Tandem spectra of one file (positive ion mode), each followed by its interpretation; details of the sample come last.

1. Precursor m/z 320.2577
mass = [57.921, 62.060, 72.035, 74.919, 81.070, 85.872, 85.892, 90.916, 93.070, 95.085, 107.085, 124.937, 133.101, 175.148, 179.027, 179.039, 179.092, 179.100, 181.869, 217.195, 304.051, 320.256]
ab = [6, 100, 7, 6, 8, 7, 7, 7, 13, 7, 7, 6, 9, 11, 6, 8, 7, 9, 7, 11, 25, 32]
label = ["", "C2H8NO+", "", "", "C6H9+", "", "", "", "C7H9+", "C7H11+", "C8H11+", "", "C10H13+", "C13H19+", "", "", "", "", "", "C16H25+", "", "C20H34NO2+ (precursor)"]
Best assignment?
N-acylethanolamine; NAE 18:4; C20H33NO2; [M+H]+. Double-bond position and branching are not determined. Retention 15.4 min.

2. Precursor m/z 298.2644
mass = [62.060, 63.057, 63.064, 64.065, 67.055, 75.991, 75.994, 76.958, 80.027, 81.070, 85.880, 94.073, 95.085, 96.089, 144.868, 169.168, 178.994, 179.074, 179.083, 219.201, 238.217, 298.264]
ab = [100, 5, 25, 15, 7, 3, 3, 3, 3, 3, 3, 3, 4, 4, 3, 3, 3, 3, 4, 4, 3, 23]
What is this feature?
No annotation. Retention 15.4 min.

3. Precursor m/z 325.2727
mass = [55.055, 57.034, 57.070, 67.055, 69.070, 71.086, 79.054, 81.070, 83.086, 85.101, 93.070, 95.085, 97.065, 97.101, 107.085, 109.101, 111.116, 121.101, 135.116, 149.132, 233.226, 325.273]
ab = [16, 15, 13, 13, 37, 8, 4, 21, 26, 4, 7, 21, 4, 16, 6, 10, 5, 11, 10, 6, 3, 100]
label = ["C4H7+", "C3H5O+", "C4H9+", "C5H7+", "C5H9+", "C5H11+", "C6H7+", "C6H9+", "C6H11+", "C6H13+", "C7H9+", "C7H11+", "C6H9O+", "C7H13+", "C8H11+", "C8H13+", "C8H15+", "C9H13+", "C10H15+", "C11H17+", "C17H29+", "C20H37O3+ (precursor)"]
Identity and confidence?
Composition C20H37O3+; not identified further. Likely class: Glycerolipids. Possibly formed in the source. Estimated probability 1.00. Retention 15.5 min.

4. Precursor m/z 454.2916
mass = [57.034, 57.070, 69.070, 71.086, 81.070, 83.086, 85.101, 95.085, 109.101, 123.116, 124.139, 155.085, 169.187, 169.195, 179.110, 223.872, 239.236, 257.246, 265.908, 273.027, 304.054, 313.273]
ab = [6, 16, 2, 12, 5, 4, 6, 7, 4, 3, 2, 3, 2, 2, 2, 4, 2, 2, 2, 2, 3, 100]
label = ["C3H5O+", "C4H9+", "", "C5H11+", "C6H9+", "C6H11+", "C6H13+", "C7H11+", "C8H13+", "", "", "", "", "", "", "", "", "", "", "", "", "C19H37O3+"]
Best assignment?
Fragments are those of a lysophosphatidylethanolamine. Mass fits LPE 16:0, C21H44NO7P, as [M+H]+. The spectrum gives chain length, not branching or attachment site. Retention 15.5 min.

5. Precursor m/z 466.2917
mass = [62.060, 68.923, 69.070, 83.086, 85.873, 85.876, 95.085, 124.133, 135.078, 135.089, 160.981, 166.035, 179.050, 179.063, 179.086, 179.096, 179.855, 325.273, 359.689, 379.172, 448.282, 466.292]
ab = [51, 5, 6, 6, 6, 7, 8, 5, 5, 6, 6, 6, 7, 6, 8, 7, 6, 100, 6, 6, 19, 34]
label = ["C2H8NO+", "", "C5H9+", "C6H11+", "", "", "C7H11+", "", "", "", "", "", "", "", "", "", "", "C20H37O3+", "", "", "C22H43NO6P+", "C22H45NO7P+ (precursor)"]
What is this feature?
Level 3: LPE 17:1 | C22H44NO7P | [M+H]+. Retention 15.5 min.

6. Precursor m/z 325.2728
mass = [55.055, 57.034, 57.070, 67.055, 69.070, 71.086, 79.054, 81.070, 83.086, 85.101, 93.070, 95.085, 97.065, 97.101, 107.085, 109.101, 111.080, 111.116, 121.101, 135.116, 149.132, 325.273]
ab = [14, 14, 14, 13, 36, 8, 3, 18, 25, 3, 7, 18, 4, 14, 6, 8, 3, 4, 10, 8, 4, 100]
label = ["C4H7+", "C3H5O+", "C4H9+", "C5H7+", "C5H9+", "C5H11+", "C6H7+", "C6H9+", "C6H11+", "C6H13+", "C7H9+", "C7H11+", "C6H9O+", "C7H13+", "C8H11+", "C8H13+", "C7H11O+", "C8H15+", "C9H13+", "C10H15+", "C11H17+", "C20H37O3+ (precursor)"]
What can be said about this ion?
Composition C20H37O3+; not identified further. Likely class: Glycerolipids. Possibly formed in the source. Estimated probability 1.00. Retention 15.5 min.

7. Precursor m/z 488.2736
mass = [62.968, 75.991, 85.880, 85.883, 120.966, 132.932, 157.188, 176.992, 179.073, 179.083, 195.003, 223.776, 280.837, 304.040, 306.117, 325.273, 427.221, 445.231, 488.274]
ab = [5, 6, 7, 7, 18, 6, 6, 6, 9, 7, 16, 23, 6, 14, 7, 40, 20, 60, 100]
label = ["", "", "", "", "", "", "", "C3H7NaO5P+", "C13H9N+•", "", "C3H9NaO6P+", "", "", "", "", "C20H37O3+", "C20H37NaO6P+", "C20H39NaO7P+", "C22H44NNaO7P+ (precursor)"]
Annotation?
Likely formula C22H44NO7P ([M+Na]+, ion C22H44NNaO7P+). Likely class: Glycerophospholipids. Estimated probability 0.93. Retention 15.5 min.

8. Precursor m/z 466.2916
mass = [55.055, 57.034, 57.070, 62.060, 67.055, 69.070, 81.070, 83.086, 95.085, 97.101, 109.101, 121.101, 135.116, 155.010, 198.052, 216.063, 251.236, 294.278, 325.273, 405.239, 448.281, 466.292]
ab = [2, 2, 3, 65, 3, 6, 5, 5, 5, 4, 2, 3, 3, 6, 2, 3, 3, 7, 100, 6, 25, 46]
label = ["", "", "", "C2H8NO+", "", "C5H9+", "C6H9+", "C6H11+", "C7H11+", "", "", "", "", "C3H8O5P+", "", "", "", "C19H36NO+", "C20H37O3+", "C20H38O6P+", "C22H43NO6P+", "C22H45NO7P+ (precursor)"]
Identity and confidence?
Fragments are those of a lysophosphatidylethanolamine. Mass fits LPE 17:1, C22H44NO7P, as [M+H]+. The chain is known only by its carbons and double bonds. Retention 15.5 min.

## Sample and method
Study design: Untargeted comparative metabolomics of C. elegans wild type and hacl-1 alpha-oxidation mutants, including citronellic acid supplementation and cyclopropane-lipid-deficient bacterial diet. These runs are pooled samples used for MS/MS acquisition.
Method: positive ionization, MS/MS, C18 HPLC-HRMS
Run type: pooled QC
Data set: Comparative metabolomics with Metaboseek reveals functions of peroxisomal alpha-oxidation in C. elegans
Tags: metabolomics, C. elegans, alpha-oxidation, beta-oxidation, peroxisome, comparative
